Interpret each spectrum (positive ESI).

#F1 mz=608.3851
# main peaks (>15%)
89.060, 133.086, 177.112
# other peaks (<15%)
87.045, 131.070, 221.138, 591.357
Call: Level 3: C26H54O14 | [M+NH4]+ | HO-PEG13-OH or isomer | OCCOCCOCCOCCOCCOCCOCCOCCOCCOCCOCCOCCOCCO. RT 3.7 min.
Peaks:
- 221.138 = C10H21O5+
- 177.112 = C8H17O4+
- 133.086 = C6H13O3+
- 89.060 = C4H9O2+
- 87.045 = C4H7O2+

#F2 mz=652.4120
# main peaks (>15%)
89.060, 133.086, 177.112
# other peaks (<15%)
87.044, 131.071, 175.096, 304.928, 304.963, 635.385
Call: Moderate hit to HO-PEG14-OH, OCCOCCOCCOCCOCCOCCOCCOCCOCCOCCOCCOCCOCCOCCO; C28H58O15 as [M+NH4]+. The formula is firmer than the structure. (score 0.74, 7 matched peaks). RT 3.7 min.
Peaks:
- 635.385 = C28H59O15+
- 177.112 = C8H17O4+
- 175.096 = C8H15O4+
- 133.086 = C6H13O3+
- 131.071 = C6H11O3+
- 89.060 = C4H9O2+
- 87.044 = C4H7O2+

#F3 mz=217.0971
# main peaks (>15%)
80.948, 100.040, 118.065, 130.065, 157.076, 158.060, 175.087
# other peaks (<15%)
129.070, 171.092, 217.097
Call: Composition C12H13N2O2+; not identified further. RT 3.8 min.
Peaks:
- 217.097 = precursor
- 175.087 = C10H11N2O+
- 171.092 = C11H11N2+
- 158.060 = C10H8NO+
- 157.076 = C10H9N2+
- 130.065 = C9H8N+
- 129.070 = C10H9+
- 118.065 = C8H8N+
- 100.040 = C4H6NO2+

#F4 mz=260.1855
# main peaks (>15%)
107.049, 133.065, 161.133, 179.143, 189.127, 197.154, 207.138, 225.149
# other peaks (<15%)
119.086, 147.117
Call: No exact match. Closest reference: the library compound, CCCCCCC(O)CC=CC(=O)O ([M+CH3CN+H]+ 242.1751), shifted by +18.0106 (+H2O). (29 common, 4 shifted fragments) That gives C13H26NO4+. The scaffold is a hypothesis. RT 4.0 min.
Peaks:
- 225.149 = C13H21O3+
- 207.138 = C13H19O2+
- 197.154 = C12H21O2+
- 189.127 = C13H17O+
- 179.143 = C12H19O+
- 161.133 = C12H17+
- 147.117 = C11H15+
- 133.065 = C9H9O+
- 119.086 = C9H11+
- 107.049 = C7H7O+

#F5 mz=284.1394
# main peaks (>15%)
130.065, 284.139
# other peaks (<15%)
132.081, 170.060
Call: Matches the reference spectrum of cyclo(L-Trp-L-Pro). Formula C16H17N3O2, ion [M+H]+, structure O=C1NC(Cc2c[nH]c3ccccc23)C(=O)N2CCCC12. Class: Organic acids and derivatives / Carboxylic acids and derivatives. RT 4.0 min.
Peaks:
- 284.139 = precursor
- 170.060 = C11H8NO+
- 132.081 = C9H10N+ from *Cc1c[nH]c2ccccc12
- 130.065 = C9H8N+ indolylmethyl (quinolinium)

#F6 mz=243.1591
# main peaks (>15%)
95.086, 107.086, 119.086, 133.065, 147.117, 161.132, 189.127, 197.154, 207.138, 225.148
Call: Likely formula C13H22O4 ([M+H]+, ion C13H23O4+). RT 4.1 min.
Peaks:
- 225.148 = C13H21O3+
- 207.138 = C13H19O2+
- 197.154 = C12H21O2+
- 189.127 = C13H17O+
- 161.132 = C12H17+
- 147.117 = C11H15+
- 133.065 = C9H9O+
- 119.086 = C9H11+
- 107.086 = C8H11+
- 95.086 = C7H11+

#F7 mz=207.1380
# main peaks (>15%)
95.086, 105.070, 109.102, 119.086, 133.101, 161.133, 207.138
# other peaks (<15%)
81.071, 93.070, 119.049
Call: Composition C13H19O2+; not identified further. RT 4.1 min.
Peaks:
- 207.138 = precursor
- 161.133 = C12H17+
- 133.101 = C10H13+
- 119.086 = C9H11+
- 119.049 = C8H7O+
- 109.102 = C8H13+
- 105.070 = C8H9+
- 95.086 = C7H11+
- 93.070 = C7H9+
- 81.071 = C6H9+

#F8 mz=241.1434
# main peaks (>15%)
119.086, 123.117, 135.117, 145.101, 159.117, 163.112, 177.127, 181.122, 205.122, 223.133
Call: Composition C13H21O4+; not identified further. RT 4.3 min.
Peaks:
- 223.133 = C13H19O3+
- 205.122 = C13H17O2+
- 181.122 = C11H17O2+
- 177.127 = C12H17O+
- 163.112 = C11H15O+
- 159.117 = C12H15+
- 145.101 = C11H13+
- 135.117 = C10H15+
- 123.117 = C9H15+
- 119.086 = C9H11+

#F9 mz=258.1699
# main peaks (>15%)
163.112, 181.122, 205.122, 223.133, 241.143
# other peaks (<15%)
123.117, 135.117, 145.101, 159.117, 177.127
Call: Likely formula C13H20O4 ([M+NH4]+, ion C13H24NO4+). RT 4.4 min.
Peaks:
- 241.143 = C13H21O4+
- 223.133 = C13H19O3+
- 205.122 = C13H17O2+
- 181.122 = C11H17O2+
- 177.127 = C12H17O+
- 163.112 = C11H15O+
- 159.117 = C12H15+
- 145.101 = C11H13+
- 135.117 = C10H15+
- 123.117 = C9H15+

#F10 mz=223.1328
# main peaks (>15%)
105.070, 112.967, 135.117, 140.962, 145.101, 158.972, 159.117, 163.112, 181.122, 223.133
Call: Composition C13H19O3+; not identified further. RT 4.4 min.
Peaks:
- 223.133 = precursor
- 181.122 = C11H17O2+
- 163.112 = C11H15O+
- 159.117 = C12H15+
- 145.101 = C11H13+
- 135.117 = C10H15+
- 105.070 = C8H9+

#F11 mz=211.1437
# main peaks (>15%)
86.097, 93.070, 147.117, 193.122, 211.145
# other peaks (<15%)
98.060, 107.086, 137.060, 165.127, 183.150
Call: Likely formula C11H18N2O2 ([M+H]+, ion C11H19N2O2+). RT 4.9 min.
Peaks:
- 211.145 = precursor
- 183.150 = C10H19N2O+
- 137.060 = C8H9O2+
- 107.086 = C8H11+
- 98.060 = C5H8NO+
- 93.070 = C7H9+
- 86.097 = C5H12N+

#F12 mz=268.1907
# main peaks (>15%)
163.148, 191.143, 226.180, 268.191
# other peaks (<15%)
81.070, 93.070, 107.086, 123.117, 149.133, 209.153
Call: Composition C15H26NO3+; not identified further. RT 5.2 min.
Peaks:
- 268.191 = precursor
- 226.180 = C13H24NO2+
- 209.153 = C13H21O2+
- 191.143 = C13H19O+
- 163.148 = C12H19+
- 149.133 = C11H17+
- 123.117 = C9H15+
- 107.086 = C8H11+
- 93.070 = C7H9+
- 81.070 = C6H9+

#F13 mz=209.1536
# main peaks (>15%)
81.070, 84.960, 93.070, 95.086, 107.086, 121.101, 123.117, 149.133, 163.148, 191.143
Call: Composition C13H21O2+; not identified further. RT 5.2 min.
Peaks:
- 191.143 = C13H19O+
- 163.148 = C12H19+
- 149.133 = C11H17+
- 123.117 = C9H15+
- 121.101 = C9H13+
- 107.086 = C8H11+
- 95.086 = C7H11+
- 93.070 = C7H9+
- 81.070 = C6H9+

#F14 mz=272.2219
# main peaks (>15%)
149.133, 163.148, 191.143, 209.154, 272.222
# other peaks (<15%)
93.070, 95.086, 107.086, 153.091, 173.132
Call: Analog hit: 2-(6-hydroxy-6-methyloctyl)-2H-furan-5-one | CCC(C)(O)CCCCCC1C=CC(=O)O1 | [M+NH4]+ | delta +28.0313 | +C2H4. 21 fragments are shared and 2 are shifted. Ion C15H30NO3+, neutral C15H26O3. The link is tentative. RT 5.2 min.
Peaks:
- 272.222 = precursor
- 209.154 = C13H21O2+
- 191.143 = C13H19O+
- 173.132 = C13H17+
- 163.148 = C12H19+
- 149.133 = C11H17+
- 107.086 = C8H11+
- 95.086 = C7H11+
- 93.070 = C7H9+

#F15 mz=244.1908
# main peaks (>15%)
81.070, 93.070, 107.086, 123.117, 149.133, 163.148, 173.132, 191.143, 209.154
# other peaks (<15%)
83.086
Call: Likely formula C13H22O3 ([M+NH4]+, ion C13H26NO3+). RT 5.3 min.
Peaks:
- 209.154 = C13H21O2+
- 191.143 = C13H19O+
- 173.132 = C13H17+
- 163.148 = C12H19+
- 149.133 = C11H17+
- 123.117 = C9H15+
- 107.086 = C8H11+
- 93.070 = C7H9+
- 83.086 = C6H11+
- 81.070 = C6H9+

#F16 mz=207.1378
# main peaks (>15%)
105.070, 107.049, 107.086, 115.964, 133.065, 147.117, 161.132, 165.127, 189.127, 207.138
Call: Composition C13H19O2+; not identified further. RT 5.5 min.
Peaks:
- 207.138 = precursor
- 189.127 = C13H17O+
- 165.127 = C11H17O+
- 161.132 = C12H17+
- 147.117 = C11H15+
- 133.065 = C9H9O+
- 107.086 = C8H11+
- 107.049 = C7H7O+
- 105.070 = C8H9+

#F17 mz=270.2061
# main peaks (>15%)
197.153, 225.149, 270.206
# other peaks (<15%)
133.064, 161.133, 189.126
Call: Composition C15H28NO3+; not identified further. RT 5.5 min.
Peaks:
- 270.206 = precursor
- 225.149 = C13H21O3+
- 197.153 = C12H21O2+
- 161.133 = C12H17+
- 133.064 = C9H9O+

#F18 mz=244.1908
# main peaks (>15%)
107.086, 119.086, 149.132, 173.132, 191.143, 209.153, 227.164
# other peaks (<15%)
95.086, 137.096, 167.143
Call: Likely formula C13H22O3 ([M+NH4]+, ion C13H26NO3+). RT 5.7 min.
Peaks:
- 227.164 = C13H23O3+
- 209.153 = C13H21O2+
- 191.143 = C13H19O+
- 173.132 = C13H17+
- 167.143 = C11H19O+
- 149.132 = C11H17+
- 119.086 = C9H11+
- 107.086 = C8H11+
- 95.086 = C7H11+

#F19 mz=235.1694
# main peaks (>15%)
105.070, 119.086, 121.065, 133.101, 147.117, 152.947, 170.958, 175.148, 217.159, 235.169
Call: Composition C15H23O2+; not identified further. Class: Prenol lipids. RT 5.8 min.
Peaks:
- 235.169 = precursor
- 217.159 = C15H21O+
- 175.148 = C13H19+
- 147.117 = C11H15+
- 133.101 = C10H13+
- 121.065 = C8H9O+
- 119.086 = C9H11+
- 105.070 = C8H9+

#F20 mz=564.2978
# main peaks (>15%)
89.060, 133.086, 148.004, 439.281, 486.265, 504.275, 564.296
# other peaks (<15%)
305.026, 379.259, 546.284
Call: Likely formula C28H47NO7S ([M+Na]+, ion C28H47NNaO7S+). Class: Steroids and steroid derivatives. RT 6.5 min.
Peaks:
- 564.296 = precursor
- 546.284 = C28H45NNaO6S+
- 504.275 = C26H43NNaO5S+
- 486.265 = C26H41NNaO4S+
- 439.281 = C26H40NaO4+
Candidates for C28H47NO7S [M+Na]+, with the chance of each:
- CC(=O)OC1CCC2(C)C(C1)CC(O)C1C2CCC2(C)C(C(C)CCC(=O)NCCS(=O)(=O)O)CCC12 (24%)
- CC(=O)OC1CCC2(C)C(CCC3C2CC(O)C2(C)C(C(C)CCC(=O)NCCS(=O)(=O)O)CCC32)C1 (in silico) (11%)
- other (65%)

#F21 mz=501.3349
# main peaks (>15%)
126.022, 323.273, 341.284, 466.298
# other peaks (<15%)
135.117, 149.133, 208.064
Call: Taurolithocholic acid, CC(CCC(=O)NCCS(=O)(=O)O)C1CCC2C3CCC4CC(O)CCC4(C)C3CCC12C or a close isomer (C26H45NO5S, [M+NH4]+). Class: Steroids and steroid derivatives. RT 6.6 min.
Peaks:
- 466.298 = C26H44NO4S+
- 341.284 = C24H37O+
- 323.273 = C24H35+
- 208.064 = C7H14NO4S+
- 149.133 = C11H17+
- 135.117 = C10H15+
- 126.022 = C2H8NO3S+
Candidates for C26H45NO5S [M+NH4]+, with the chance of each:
- Taurolithocholic acid, CC(CCC(=O)NCCS(=O)(=O)O)C1CCC2C3CCC4CC(O)CCC4(C)C3CCC12C (42%)
- CC(CCC(=O)NCCS(=O)(=O)O)C1CCC2C3CCC4CC(O)CCC4(C)C3CC(C)C12 (3%)
- other (55%)

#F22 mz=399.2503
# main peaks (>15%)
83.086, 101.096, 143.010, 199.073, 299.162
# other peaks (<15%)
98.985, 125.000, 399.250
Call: [M+H]+, C18H39O7P, CCCCOCCOP(=O)(OCCOCCCC)OCCOCCCC, Tri(butoxyethyl)phosphate [level 2]. Belongs to Organic phosphoric acids and derivatives. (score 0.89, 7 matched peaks). RT 6.7 min.
Peaks:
- 399.250 = precursor
- 299.162 = C12H28O6P+ from *OP(=O)(OCCOCCCC)OCCOCCCC
- 199.073 = C6H16O5P+
- 143.010 = C2H8O5P+
- 125.000 = C2H6O4P+
- 101.096 = C6H13O+ from *CCOCCCC
- 98.985 = H4O4P+
- 83.086 = C6H11+

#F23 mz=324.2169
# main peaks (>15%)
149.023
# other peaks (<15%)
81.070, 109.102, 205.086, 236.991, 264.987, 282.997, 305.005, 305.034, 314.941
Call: Composition C18H30NO4+; not identified further. Class: Benzene and substituted derivatives. RT 6.8 min.
Peaks:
- 149.023 = C8H5O3+
- 109.102 = C8H13+
- 81.070 = C6H9+

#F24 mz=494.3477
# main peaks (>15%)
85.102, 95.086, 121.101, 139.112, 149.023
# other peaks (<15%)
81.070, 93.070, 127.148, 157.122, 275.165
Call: Composition C28H48NO6+; not identified further. RT 6.9 min.
Peaks:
- 275.165 = C17H23O3+
- 157.122 = C9H17O2+
- 149.023 = C8H5O3+
- 139.112 = C9H15O+
- 127.148 = C9H19+
- 121.101 = C9H13+
- 95.086 = C7H11+
- 93.070 = C7H9+
- 85.102 = C6H13+
- 81.070 = C6H9+

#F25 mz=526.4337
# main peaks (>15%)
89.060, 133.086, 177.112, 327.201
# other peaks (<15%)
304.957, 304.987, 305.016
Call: Likely formula C27H56O8 ([M+NH4]+, ion C27H60NO8+). Class: Organooxygen compounds. RT 7.1 min.
Peaks:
- 327.201 = C14H31O8+
Candidates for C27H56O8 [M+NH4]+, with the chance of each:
- CCCCCCCCCCCCCOCCOCCOCCOCCOCCOCCOCCO (19%)
- CCCCCCCCCCCC(C)OCCOCCOCCOCCOCCOCCOCCO (in silico) (10%)
- other (71%)

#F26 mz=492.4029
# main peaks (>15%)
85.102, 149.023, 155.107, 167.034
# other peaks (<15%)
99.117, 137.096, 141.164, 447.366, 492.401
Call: Likely formula C30H50O4 ([M+NH4]+, ion C30H54NO4+). Class: Benzene and substituted derivatives. RT 7.1 min.
Peaks:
- 492.401 = precursor
- 167.034 = C8H7O4+
- 155.107 = C9H15O2+
- 149.023 = C8H5O3+
- 141.164 = C10H21+
- 137.096 = C9H13O+
- 99.117 = C7H15+
- 85.102 = C6H13+
Candidates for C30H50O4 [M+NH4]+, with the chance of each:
- Diundecyl phthalate, CCCCCCCCCCCOC(=O)c1ccccc1C(=O)OCCCCCCCCCCC (4%)
- bis(9-methyldecyl) benzene-1,4-dicarboxylate, CC(C)CCCCCCCCOC(=O)c1ccc(C(=O)OCCCCCCCCC(C)C)cc1 (3%)
- CCCCCCCCCCCCOC(=O)c1ccc(C(=O)OCCCCCCCCCC)cc1 (in silico) (3%)
- other (90%)

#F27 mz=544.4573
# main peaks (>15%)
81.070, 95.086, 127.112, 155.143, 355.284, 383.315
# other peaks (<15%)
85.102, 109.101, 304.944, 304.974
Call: Likely formula C31H58O6 ([M+NH4]+, ion C31H62NO6+). Class: Glycerolipids. RT 7.1 min.
Peaks:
- 383.315 = C23H43O4+
- 355.284 = C21H39O4+
- 155.143 = C10H19O+
- 127.112 = C8H15O+
- 109.101 = C8H13+
- 95.086 = C7H11+
- 85.102 = C6H13+
- 81.070 = C6H9+

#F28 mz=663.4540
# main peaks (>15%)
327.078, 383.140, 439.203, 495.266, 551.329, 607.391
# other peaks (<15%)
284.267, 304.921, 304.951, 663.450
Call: Level 3: C42H63O4P | [M+H]+ | Tris(2,4-di-tert-butylphenyl)phosphate or isomer | CC(C)(C)c1ccc(OP(=O)(Oc2ccc(C(C)(C)C)cc2C(C)(C)C)Oc2ccc(C(C)(C)C)cc2C(C)(C)C)c(C(C)(C)C)c1. Class: Organic acids and derivatives / Organic phosphoric acids and derivatives. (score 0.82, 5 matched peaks). RT 7.1 min.
Peaks:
- 663.450 = precursor
- 607.391 = C38H56O4P+
- 551.329 = C34H48O4P+
- 495.266 = C30H40O4P+
- 439.203 = C26H32O4P+
- 383.140 = C22H24O4P+

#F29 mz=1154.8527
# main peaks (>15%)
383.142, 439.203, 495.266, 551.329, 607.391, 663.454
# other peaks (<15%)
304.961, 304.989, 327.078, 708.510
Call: Not annotated. RT 7.2 min.

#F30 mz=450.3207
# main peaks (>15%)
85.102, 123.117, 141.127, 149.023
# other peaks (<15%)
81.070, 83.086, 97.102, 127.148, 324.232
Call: Likely formula C26H40O5 ([M+NH4]+, ion C26H44NO5+). Class: Benzene and substituted derivatives. RT 7.3 min.
Peaks:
- 149.023 = C8H5O3+
- 141.127 = C9H17O+
- 127.148 = C9H19+
- 123.117 = C9H15+
- 97.102 = C7H13+
- 85.102 = C6H13+
- 83.086 = C6H11+
- 81.070 = C6H9+

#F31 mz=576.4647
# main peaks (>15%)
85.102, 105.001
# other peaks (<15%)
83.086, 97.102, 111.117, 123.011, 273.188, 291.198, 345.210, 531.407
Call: Likely formula C32H62O5S ([M+NH4]+, ion C32H66NO5S+). Class: Carboxylic acids and derivatives. RT 7.3 min.
Peaks:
- 531.407 = C30H59O5S+
- 273.188 = C15H29O2S+
- 123.011 = C3H7O3S+
- 111.117 = C8H15+
- 105.001 = C3H5O2S+
- 97.102 = C7H13+
- 85.102 = C6H13+
- 83.086 = C6H11+

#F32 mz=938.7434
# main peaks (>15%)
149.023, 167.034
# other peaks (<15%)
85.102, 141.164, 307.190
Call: Unknown. RT 7.3 min.

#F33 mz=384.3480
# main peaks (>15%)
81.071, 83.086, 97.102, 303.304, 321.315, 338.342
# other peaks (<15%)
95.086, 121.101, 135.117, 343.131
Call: Likely formula C23H45NO3 ([M+H]+, ion C23H46NO3+). RT 7.4 min.
Peaks:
- 338.342 = C22H44NO+
- 321.315 = C22H41O+
- 303.304 = C22H39+
- 135.117 = C10H15+
- 121.101 = C9H13+
- 97.102 = C7H13+
- 95.086 = C7H11+
- 83.086 = C6H11+
- 81.071 = C6H9+
Candidates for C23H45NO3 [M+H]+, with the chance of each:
- 23-amino-23-oxotricosanoic acid, NC(=O)CCCCCCCCCCCCCCCCCCCCCC(=O)O (14%)
- other (86%)

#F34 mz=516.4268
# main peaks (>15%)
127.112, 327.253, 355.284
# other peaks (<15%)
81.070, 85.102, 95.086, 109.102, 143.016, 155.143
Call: Likely formula C29H54O6 ([M+NH4]+, ion C29H58NO6+). Class: Glycerolipids. RT 7.4 min.
Peaks:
- 355.284 = C21H39O4+
- 327.253 = C19H35O4+
- 155.143 = C10H19O+
- 127.112 = C8H15O+
- 109.102 = C8H13+
- 95.086 = C7H11+
- 85.102 = C6H13+
- 81.070 = C6H9+

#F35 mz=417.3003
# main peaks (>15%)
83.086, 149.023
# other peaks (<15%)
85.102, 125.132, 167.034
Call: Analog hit: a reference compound | CC(CC(=O)OCC=CCO)C1CCC2C3CCC4CC(O)CCC4(C)C3CCC12C | [M+H]+ | delta -16.0313 | -CH4. 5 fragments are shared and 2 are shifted. That gives C26H40O4 ([M+H]+). The link is tentative. RT 7.9 min.
Peaks:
- 167.034 = C8H7O4+
- 149.023 = C8H5O3+
- 125.132 = C9H17+
- 85.102 = C6H13+
- 83.086 = C6H11+

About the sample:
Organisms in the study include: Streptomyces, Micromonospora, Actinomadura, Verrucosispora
Acquired on: Q Exactive
Preparation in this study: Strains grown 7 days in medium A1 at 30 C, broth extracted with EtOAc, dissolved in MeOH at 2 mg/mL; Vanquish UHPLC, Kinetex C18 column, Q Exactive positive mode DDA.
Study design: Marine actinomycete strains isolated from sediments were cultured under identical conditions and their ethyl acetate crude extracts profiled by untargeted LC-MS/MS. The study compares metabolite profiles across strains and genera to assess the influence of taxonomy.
Sample: method: Q Exactive, C18, positive mode; strain: PTE-032; extract: ethyl acetate; material: bacterial culture crude extract; time: 7 days; medium: medium A1
Title: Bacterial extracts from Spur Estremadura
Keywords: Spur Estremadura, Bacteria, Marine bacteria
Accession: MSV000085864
